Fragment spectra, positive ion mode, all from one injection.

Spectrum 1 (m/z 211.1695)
(79.055, 0.203) [C6H7+] | (80.948, 0.129) | (81.071, 0.923) [C6H9+] | (83.086, 0.103) [C6H11+] | (85.065, 0.152) [C5H9O+] | (87.045, 0.450) [C4H7O2+] | (91.055, 0.071) [C7H7+] | (93.071, 0.332) [C7H9+] | (95.086, 1.000) [C7H11+] | (97.065, 0.374) [C6H9O+] | (105.034, 0.055) | (105.070, 0.070) [C8H9+] | (107.086, 0.147) [C8H11+] | (109.065, 0.051) [C7H9O+] | (109.102, 0.225) [C8H13+] | (111.081, 0.092) [C7H11O+] | (119.086, 0.146) | (121.102, 0.537) [C9H13+ loss of C4H10O2] | (123.081, 0.286) [C8H11O+ loss of C5H12O] | (123.117, 0.373) [C9H15+ loss of C4H8O2] | (125.097, 0.108) [C8H13O+ loss of C5H10O] | (133.102, 0.109) [C10H13+ loss of C3H10O2] | (135.081, 0.056) | (135.117, 0.071) [C10H15+ loss of C3H8O2] | (137.060, 0.060) | (137.133, 0.079) [C10H17+ loss of C3H6O2] | (147.117, 0.181) [C11H15+ loss of C2H8O2] | (149.060, 0.045) | (151.076, 0.052) | (151.112, 0.161) [C10H15O+ loss of C3H8O] | (165.128, 0.055) [C11H17O+ loss of C2H6O] | (175.112, 0.048) | (175.149, 0.118) [C13H19+ loss of 2 H2O] | (193.123, 0.108) | (193.158, 0.171) [C13H21O+ loss of H2O] | (211.169, 0.944) [precursor]
Annotation?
Ion C13H23O2+, likely [M+H]+ of C13H22O2; structure open. Eluted at 401 s.

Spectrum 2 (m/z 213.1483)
(81.071, 0.031) | (83.086, 0.091) [C6H11+] | (85.065, 0.075) [C5H9O+] | (88.076, 0.038) | (93.071, 0.106) [C7H9+] | (95.086, 0.073) [C7H11+] | (107.086, 0.160) [C8H11+] | (109.102, 0.299) [C8H13+] | (111.081, 0.536) [C7H11O+] | (119.086, 0.183) [C9H11+ loss of C3H10O3] | (121.101, 0.637) [C9H13+ loss of C3H8O3] | (125.096, 0.043) [C8H13O+ loss of C4H8O2] | (125.133, 0.039) | (135.117, 0.145) [C10H15+ loss of C2H6O3] | (137.096, 1.000) [C9H13O+ loss of C3H8O2] | (139.076, 0.045) [C8H11O2+ loss of C4H10O] | (149.133, 0.446) [C11H17+ loss of CH2O2 + H2O] | (153.091, 0.247) [C9H13O2+ loss of C3H8O] | (153.127, 0.091) [C10H17O+ loss of C2H4O2] | (155.107, 0.061) [C9H15O2+ loss of C3H6O] | (159.117, 0.111) [C12H15+ loss of 3 H2O] | (167.143, 0.035) | (177.128, 0.454) [C12H17O+ loss of 2 H2O] | (181.086, 0.135) | (195.138, 0.564) [C12H19O2+ loss of H2O] | (213.146, 0.262)
What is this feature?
Ion C12H21O3+, likely [M+H]+ of C12H20O3; structure open. Eluted at 402 s.

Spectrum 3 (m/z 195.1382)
(85.066, 0.101) [C5H9O+] | (93.071, 0.119) [C7H9+] | (107.086, 0.130) [C8H11+ loss of C4H8O2] | (109.102, 0.105) [C8H13+ loss of C4H6O2] | (111.081, 0.135) [C7H11O+ loss of C5H8O] | (119.086, 0.172) [C9H11+ loss of C3H8O2] | (121.102, 0.682) [C9H13+ loss of C3H6O2] | (135.044, 0.041) | (135.117, 0.131) [C10H15+ loss of C2H4O2] | (136.048, 0.091) | (137.096, 1.000) [C9H13O+ loss of C3H6O] | (149.133, 0.206) [C11H17+ loss of CH2O2] | (153.128, 0.034) | (159.117, 0.052) [C12H15+ loss of 2 H2O] | (177.128, 0.294) [C12H17O+ loss of H2O] | (195.139, 0.359) [precursor]
What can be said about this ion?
Composition C12H19O2+; not identified further. Eluted at 404 s.

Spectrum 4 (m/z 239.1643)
(101.060, 0.118) [C5H9O2+] | (121.102, 0.236) [C9H13+] | (123.081, 1.000) [C8H11O+] | (139.112, 0.060) [C9H15O+] | (145.101, 0.034) | (163.112, 0.102) [C11H15O+ loss of C3H8O2] | (181.122, 0.073) [C11H17O2+ loss of C3H6O] | (203.143, 0.030)
Annotation?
Composition C14H23O3+; not identified further. Eluted at 405 s.

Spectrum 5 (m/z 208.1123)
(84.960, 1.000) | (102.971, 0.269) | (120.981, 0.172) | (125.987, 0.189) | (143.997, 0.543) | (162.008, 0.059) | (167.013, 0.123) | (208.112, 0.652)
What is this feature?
Unassigned. Eluted at 422 s.

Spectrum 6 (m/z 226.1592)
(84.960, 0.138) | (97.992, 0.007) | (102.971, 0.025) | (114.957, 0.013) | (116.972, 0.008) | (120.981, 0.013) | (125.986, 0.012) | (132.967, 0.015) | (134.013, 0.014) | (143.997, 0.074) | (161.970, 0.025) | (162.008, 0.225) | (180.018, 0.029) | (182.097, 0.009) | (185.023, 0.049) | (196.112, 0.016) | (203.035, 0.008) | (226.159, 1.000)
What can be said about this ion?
No annotation. Eluted at 423 s.

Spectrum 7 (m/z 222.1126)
(101.060, 0.109) [C5H9O2+] | (119.050, 0.073) [C8H7O+] | (122.060, 0.046) [C7H8NO+] | (123.081, 0.037) | (124.085, 0.032) | (134.060, 1.000) [C8H8NO+ loss of C4H8O2] | (136.077, 0.034) | (152.017, 0.421) | (157.974, 0.037) | (162.092, 0.035) | (178.123, 0.084) [C11H16NO+ loss of CO2] | (190.086, 0.044) [C11H12NO2+ loss of CH4O] | (194.081, 0.526) [C10H12NO3+ loss of C2H4] | (207.105, 0.035) | (222.112, 0.816) [precursor]
Annotation?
Composition C12H16NO3+; not identified further. Eluted at 428 s.

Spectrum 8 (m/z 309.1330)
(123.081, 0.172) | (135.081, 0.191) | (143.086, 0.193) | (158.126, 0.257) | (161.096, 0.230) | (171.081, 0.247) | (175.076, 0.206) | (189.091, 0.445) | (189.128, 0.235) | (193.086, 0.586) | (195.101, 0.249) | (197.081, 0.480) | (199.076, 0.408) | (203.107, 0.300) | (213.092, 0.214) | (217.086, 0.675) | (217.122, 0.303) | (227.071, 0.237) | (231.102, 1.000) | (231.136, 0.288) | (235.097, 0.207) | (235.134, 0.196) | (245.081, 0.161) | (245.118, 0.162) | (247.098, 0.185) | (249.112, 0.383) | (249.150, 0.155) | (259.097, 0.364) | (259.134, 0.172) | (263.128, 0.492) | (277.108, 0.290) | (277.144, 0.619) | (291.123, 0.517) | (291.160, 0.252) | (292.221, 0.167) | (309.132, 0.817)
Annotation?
No confident match or formula. Eluted at 439 s.

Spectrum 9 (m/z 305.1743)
(107.086, 0.031) | (109.065, 0.057) [C7H9O+] | (135.081, 0.033) | (143.086, 0.037) | (149.096, 0.062) [C10H13O+] | (159.117, 0.046) [C12H15+] | (161.096, 0.053) [C11H13O+] | (173.096, 1.000) [C12H13O+] | (187.112, 0.057) [C13H15O+] | (191.107, 0.058) [C12H15O2+] | (195.102, 0.094) [C11H15O3+] | (201.127, 0.199) [C14H17O+] | (203.107, 0.035) | (205.123, 0.043) [C13H17O2+] | (219.138, 0.049) [C14H19O2+ loss of C4H6O2] | (227.143, 0.088) [C16H19O+ loss of C2H6O3] | (229.122, 0.117) [C15H17O2+ loss of C3H8O2] | (241.158, 0.036) | (245.154, 0.280) [C16H21O2+ loss of C2H4O2] | (247.133, 0.100) [C15H19O3+ loss of C3H6O] | (256.126, 0.042) | (259.169, 0.045) [C17H23O2+ loss of CH2O2] | (269.153, 0.046) | (287.164, 0.144) [C18H23O3+ loss of H2O] | (305.174, 0.286) [precursor]
Annotation?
Composition C18H25O4+; not identified further. Eluted at 440 s.

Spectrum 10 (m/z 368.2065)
(101.060, 0.130) [C5H9O2+] | (125.060, 0.164) [C7H9O2+] | (135.080, 0.135) [C9H11O+] | (145.102, 0.169) [C11H13+] | (171.117, 0.150) [C13H15+] | (173.096, 0.203) [C12H13O+] | (199.112, 0.189) [C14H15O+] | (203.107, 0.229) [C13H15O2+] | (213.128, 0.209) | (231.138, 0.262) [C15H19O2+] | (245.153, 0.162) [C16H21O2+] | (255.139, 0.237) [C17H19O2+] | (259.097, 0.179) | (259.133, 0.192) [C16H19O3+] | (273.112, 0.147) [C16H17O4+ loss of C3H13NO2] | (273.149, 0.468) [C17H21O3+ loss of C2H9NO3] | (277.143, 0.179) [C16H21O4+ loss of C3H9NO2] | (287.165, 0.245) [C18H23O3+ loss of CH7NO3] | (291.124, 0.223) [C16H19O5+ loss of C3H11NO] | (291.160, 0.281) [C17H23O4+ loss of C2H7NO2] | (301.108, 0.188) | (301.144, 0.340) [C18H21O4+ loss of CH9NO2] | (305.138, 0.184) [C17H21O5+ loss of C2H9NO] | (305.175, 0.390) [C18H25O4+ loss of CH5NO2] | (315.159, 0.237) [C19H23O4+ loss of 2 H2O + NH3] | (315.195, 0.161) | (319.118, 0.343) | (319.154, 0.742) [C18H23O5+ loss of CH7NO] | (327.157, 0.266) | (333.133, 0.166) | (333.169, 0.900) [C19H25O5+ loss of H2O + NH3] | (333.206, 0.455) | (351.143, 0.399) | (351.180, 1.000) [C19H27O6+ loss of NH3] | (351.216, 0.162) | (368.209, 0.153) [precursor]
What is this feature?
Ion C19H30NO6+, likely [M+NH4]+ of C19H26O6; structure open. Eluted at 440 s.

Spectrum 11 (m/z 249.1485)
(93.070, 0.139) [C7H9+] | (105.070, 0.135) [C8H9+] | (107.086, 0.125) [C8H11+] | (109.065, 0.105) [C7H9O+] | (119.086, 0.168) [C9H11+] | (121.065, 0.353) [C8H9O+] | (131.049, 0.104) [C9H7O+] | (131.086, 0.133) [C10H11+] | (133.102, 0.154) [C10H13+] | (135.081, 0.132) [C9H11O+] | (143.086, 0.188) [C11H11+] | (145.101, 0.178) [C11H13+] | (147.080, 0.184) [C10H11O+] | (147.117, 0.133) [C11H15+] | (149.023, 0.166) [C8H5O3+] | (149.096, 0.103) [C10H13O+] | (157.102, 0.139) [C12H13+ loss of C3H8O3] | (161.060, 0.098) [C10H9O2+ loss of C5H12O] | (161.096, 0.230) [C11H13O+ loss of C4H8O2] | (161.133, 0.104) [C12H17+ loss of C3H4O3] | (171.117, 0.326) [C13H15+ loss of C2H6O3] | (173.096, 0.131) [C12H13O+ loss of C3H8O2] | (175.075, 0.225) [C11H11O2+ loss of C4H10O] | (175.111, 0.223) [C12H15O+ loss of C3H6O2] | (185.132, 0.193) [C14H17+ loss of CH2O2 + H2O] | (189.054, 0.131) | (189.091, 0.463) [C12H13O2+ loss of C3H8O] | (189.127, 0.646) [C13H17O+ loss of C2H4O2] | (191.106, 0.100) [C12H15O2+ loss of C3H6O] | (203.107, 0.202) [C13H15O2+ loss of C2H6O] | (203.143, 0.190) [C14H19O+ loss of CH2O2] | (213.128, 0.170) [C15H17O+ loss of 2 H2O] | (217.086, 0.121) | (231.102, 0.175) | (231.138, 0.540) [C15H19O2+ loss of H2O] | (249.149, 1.000) [precursor]
Best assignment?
Composition C15H21O3+; not identified further. Possibly an in-source product of scan 8. Eluted at 441 s.

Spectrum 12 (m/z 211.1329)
(79.055, 0.065) [C6H7+] | (81.071, 0.132) [C6H9+] | (83.050, 0.080) [C5H7O+] | (91.055, 0.102) [C7H7+] | (93.070, 0.105) [C7H9+] | (95.050, 0.051) [C6H7O+] | (95.086, 0.117) [C7H11+] | (97.065, 0.054) [C6H9O+] | (105.070, 0.237) [C8H9+] | (107.086, 0.211) [C8H11+] | (109.065, 0.094) [C7H9O+] | (109.102, 0.080) [C8H13+] | (111.045, 0.047) [C6H7O2+] | (111.081, 0.134) [C7H11O+] | (115.039, 0.133) [C5H7O3+ loss of C7H12] | (119.086, 0.111) [C9H11+ loss of C3H8O3] | (123.044, 0.133) [C7H7O2+ loss of C5H12O] | (123.081, 0.081) [C8H11O+ loss of C4H8O2] | (123.117, 0.129) [C9H15+ loss of C3H4O3] | (133.065, 0.059) [C9H9O+ loss of C3H10O2] | (133.101, 0.870) [C10H13+ loss of C2H6O3] | (135.081, 0.058) [C9H11O+ loss of C3H8O2] | (137.060, 0.177) [C8H9O2+ loss of C4H10O] | (137.096, 0.073) [C9H13O+ loss of C3H6O2] | (147.117, 0.197) [C11H15+ loss of CH2O2 + H2O] | (151.076, 0.296) [C9H11O2+ loss of C3H8O] | (151.112, 0.603) [C10H15O+ loss of C2H4O2] | (161.096, 0.218) [C11H13O+ loss of CH6O2] | (165.127, 0.194) [C11H17O+ loss of CH2O2] | (166.159, 0.093) | (175.112, 0.046) [C12H15O+ loss of 2 H2O] | (179.070, 0.756) | (179.107, 1.000) [C11H15O2+ loss of CH4O] | (183.138, 0.302) [C11H19O2+ loss of CO] | (193.122, 0.073) [C12H17O2+ loss of H2O] | (211.133, 0.372) [precursor]
Annotation?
Composition C12H19O3+; not identified further. Eluted at 442 s.

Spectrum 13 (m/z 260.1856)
(81.071, 0.033) | (107.086, 0.036) | (109.065, 0.102) [C7H9O+] | (111.081, 0.057) [C7H11O+] | (111.117, 0.030) | (123.117, 0.034) | (133.101, 0.040) | (147.117, 0.107) [C11H15+] | (151.112, 0.059) [C10H15O+] | (165.128, 0.160) [C11H17O+ loss of C2H9NO3] | (175.112, 0.033) | (183.138, 0.569) [C11H19O2+ loss of C2H7NO2] | (193.122, 0.067) [C12H17O2+ loss of CH9NO2] | (211.133, 1.000) [C12H19O3+ loss of CH7NO]
What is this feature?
Composition C13H26NO4+; not identified further. Eluted at 443 s.

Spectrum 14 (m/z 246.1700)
(109.102, 0.064) [C8H13+] | (123.117, 0.036) | (133.101, 0.268) [C10H13+] | (151.112, 0.407) [C10H15O+ loss of C2H9NO3] | (161.096, 0.070) [C11H13O+ loss of CH11NO3] | (169.032, 0.379) | (169.122, 0.052) [C10H17O2+ loss of C2H7NO2] | (179.107, 1.000) [C11H15O2+ loss of CH9NO2] | (183.138, 0.092) [C11H19O2+ loss of CH5NO2] | (197.117, 0.076) [C11H17O3+ loss of CH7NO] | (211.133, 0.456) [C12H19O3+ loss of H2O + NH3] | (215.128, 0.103) [C11H19O4+ loss of CH5N] | (229.053, 0.042) | (229.143, 0.198) [C12H21O4+ loss of NH3]
Best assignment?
Composition C12H24NO4+; not identified further. Eluted at 443 s.

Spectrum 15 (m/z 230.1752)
(81.071, 0.044) [C6H9+] | (93.070, 0.059) [C7H9+] | (95.086, 0.040) | (97.065, 0.066) [C6H9O+] | (107.086, 0.080) [C8H11+] | (121.101, 0.036) | (135.117, 0.338) [C10H15+ loss of C2H9NO3] | (145.101, 0.034) | (152.143, 0.172) [C10H18N+ loss of C2H6O3] | (153.127, 0.222) [C10H17O+ loss of C2H7NO2] | (163.112, 0.074) [C11H15O+ loss of CH9NO2] | (170.154, 0.067) [C10H20NO+ loss of C2H4O2] | (180.138, 0.062) [C11H18NO+ loss of CH6O2] | (195.138, 0.037) | (198.149, 1.000) [C11H20NO2+ loss of CH4O]
What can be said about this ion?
Ion C12H24NO3+, likely [M+H]+ of C12H23NO3; structure open. Class: Fatty Acyls. Eluted at 444 s.

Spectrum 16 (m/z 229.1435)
(81.071, 0.068) [C6H9+] | (91.055, 0.043) [C7H7+] | (93.070, 0.038) | (95.086, 0.032) | (105.070, 0.073) [C8H9+] | (107.086, 0.063) [C8H11+] | (109.065, 0.072) [C7H9O+] | (109.102, 0.109) [C8H13+] | (119.086, 0.067) [C9H11+] | (123.117, 0.065) [C9H15+] | (133.101, 0.441) [C10H13+ loss of C2H8O4] | (137.096, 0.046) [C9H13O+ loss of C3H8O3] | (141.091, 0.040) [C8H13O2+ loss of C4H8O2] | (151.112, 0.634) [C10H15O+ loss of C2H6O3] | (161.096, 0.102) [C11H13O+ loss of CH8O3] | (165.091, 0.034) | (169.032, 0.052) | (169.086, 0.043) [C9H13O3+ loss of C3H8O] | (169.122, 0.044) [C10H17O2+ loss of C2H4O2] | (179.107, 1.000) [C11H15O2+ loss of CH6O2] | (183.138, 0.052) [C11H19O2+ loss of CH2O2] | (197.117, 0.074) [C11H17O3+ loss of CH4O] | (211.133, 0.224) [C12H19O3+ loss of H2O] | (215.128, 0.049) [C11H19O4+ loss of CH2]
Identity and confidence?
Composition C12H21O4+; not identified further. Possibly an in-source product of scan 14. Eluted at 445 s.

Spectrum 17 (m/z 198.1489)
(79.055, 0.126) [C6H7+] | (81.071, 0.163) [C6H9+] | (83.050, 0.082) [C5H7O+] | (83.086, 0.089) [C6H11+] | (85.065, 0.036) [C5H9O+] | (86.061, 0.037) [C4H8NO+] | (91.055, 0.256) [C7H7+] | (93.070, 0.246) [C7H9+] | (95.050, 0.027) | (95.086, 0.149) [C7H11+] | (96.082, 0.038) [C6H10N+] | (97.065, 0.192) [C6H9O+] | (100.076, 0.138) [C5H10NO+ loss of C6H10O] | (107.086, 0.280) [C8H11+ loss of C3H9NO2] | (109.102, 0.089) [C8H13+ loss of C3H7NO2] | (110.104, 0.029) | (111.081, 0.079) [C7H11O+ loss of C4H9NO] | (111.117, 0.150) [C8H15+ loss of C3H5NO2] | (114.092, 0.090) [C6H12NO+ loss of C5H8O] | (119.086, 0.030) | (120.089, 0.032) | (121.101, 0.111) [C9H13+ loss of C2H7NO2] | (128.107, 0.028) | (128.144, 0.034) [C8H18N+ loss of C3H2O2] | (135.117, 0.851) [C10H15+ loss of CH5NO2] | (138.064, 0.031) | (138.100, 0.063) | (145.101, 0.075) [C11H13+ loss of 2 H2O + NH3] | (152.144, 0.703) [C10H18N+ loss of CH2O2] | (153.127, 0.378) [C10H17O+ loss of CH3NO] | (163.112, 0.099) [C11H15O+ loss of H2O + NH3] | (166.095, 0.067) | (170.154, 0.160) [C10H20NO+ loss of CO] | (180.138, 0.101) [C11H18NO+ loss of H2O] | (181.122, 0.062) [C11H17O2+ loss of NH3] | (198.149, 1.000) [precursor]
Best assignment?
Composition C11H20NO2+; not identified further. Co-elutes with scan 15, which gives this ion as a fragment: possibly formed in the source. Eluted at 446 s.

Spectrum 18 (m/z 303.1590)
(105.070, 0.092) [C8H9+] | (107.086, 0.101) [C8H11+] | (109.065, 0.136) [C7H9O+] | (123.081, 0.101) [C8H11O+] | (131.086, 0.092) [C10H11+] | (137.060, 0.108) [C8H9O2+] | (143.086, 0.098) [C11H11+] | (149.096, 0.142) [C10H13O+] | (151.075, 0.342) [C9H11O2+] | (157.102, 0.116) [C12H13+] | (159.081, 0.146) [C11H11O+] | (171.080, 0.161) [C12H11O+] | (173.096, 0.174) [C12H13O+] | (173.133, 0.090) [C13H17+] | (177.055, 0.314) [C10H9O3+] | (177.091, 0.113) [C11H13O2+] | (197.133, 0.154) [C15H17+] | (199.113, 0.089) [C14H15O+] | (201.091, 0.147) [C13H13O2+] | (201.127, 0.128) [C14H17O+] | (208.141, 0.117) | (215.144, 0.163) [C15H19O+ loss of C3H4O3] | (217.123, 0.105) [C14H17O2+ loss of C4H6O2] | (219.102, 0.408) [C13H15O3+ loss of C5H8O] | (225.129, 0.151) [C16H17O+ loss of C2H6O3] | (236.137, 0.100) | (243.102, 0.091) [C15H15O3+ loss of C3H8O] | (243.138, 0.598) [C16H19O2+ loss of C2H4O2] | (245.117, 0.124) [C15H17O3+ loss of C3H6O] | (254.147, 0.176) | (257.154, 0.135) [C17H21O2+ loss of CH2O2] | (261.149, 0.125) [C16H21O3+ loss of C2H2O] | (262.113, 0.107) | (285.149, 0.257) [C18H21O3+ loss of H2O] | (285.185, 0.088) | (303.159, 1.000) [precursor]
Best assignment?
Composition C18H23O4+; not identified further. Eluted at 446 s.

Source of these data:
Source given for the study: environmental samples
Mass spectrometer: Q Exactive
Setting: surface seawater, pier
Method: acidic mobile phase
Material: seawater dissolved organic matter
Dataset: 2D-DOM I
Repository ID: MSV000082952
